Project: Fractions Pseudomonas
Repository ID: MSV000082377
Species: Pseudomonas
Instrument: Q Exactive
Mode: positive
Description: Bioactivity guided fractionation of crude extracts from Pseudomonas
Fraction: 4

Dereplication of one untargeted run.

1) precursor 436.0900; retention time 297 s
**50-100%** 121.028 [C7H5O2+]; 122.032; 208.043; 209.046
**15-50%** 120.045; 178.032; 180.028; 190.032; 191.035; 192.027; 193.031; 210.037; 211.041; 226.015; 227.019; 298.056; 418.078 [C18H9FN9O3+]; 436.088 [C18H11FN9O4+ precursor]
**0-15%** 206.027; 227.057; 229.053; 297.053
Result: Formula only (level 4): ion C18H11FN9O4+; adduct uncertain.

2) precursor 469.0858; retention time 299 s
**50-100%** 230.024
**15-50%** 247.169; 437.059 [C20H18N2NaO4S2+]
**0-15%** 178.032 [C9H8NOS+]; 208.042 [C10H10NO2S+]; 230.001; 233.043
Result: C21H22N2NaO5S2+; most likely C21H22N2O5S2 as [M+Na]+. No structure assigned. This ion alone may not settle the call.

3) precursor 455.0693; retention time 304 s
**50-100%** 216.029 [C11H6NO4+]; 248.055; 423.063
**15-50%** 230.026
**0-15%** 218.044 [C11H8NO4+]; 248.034
Result: C20H20N2NaO5S2+; most likely C20H20N2O5S2 as [M+Na]+. No structure assigned. This ion alone may not settle the call.

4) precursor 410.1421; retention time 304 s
**50-100%** 129.070 [C10H9+]; 157.101 [C12H13+]; 208.043 [C10H10NO2S+]
**15-50%** 167.086 [C13H11+]
**0-15%** 79.054; 91.054 [C7H7+]; 115.054 [C9H7+]; 120.044 [C7H6NO+]; 128.062; 131.049 [C9H7O+]; 141.070; 142.078 [C11H10+•]; 143.085 [C11H11+]; 144.057; 157.065 [C11H9O+]; 178.032 [C9H8NOS+]; 185.096 [C13H13O+]
Result: Composition C23H24NO4S+; not identified further.

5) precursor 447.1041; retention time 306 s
**50-100%** 208.043 [C10H10NO2S+]
**15-50%** 137.005 [C7H5OS+]; 178.032 [C9H8NOS+]; 415.078 [C20H19N2O4S2+]
**0-15%** 120.044 [C7H6NO+]; 190.032 [C10H8NOS+]; 220.043 [C11H10NO2S+]; 222.058 [C11H12NO2S+]; 278.030 [C13H12NO2S2+]; 310.055; 397.067 [C20H17N2O3S2+]; 429.093 [C21H21N2O4S2+]; 447.104 [C21H23N2O5S2+ precursor]
Result: C21H23N2O5S2+; most likely C21H22N2O5S2 as [M+H]+. No structure assigned.
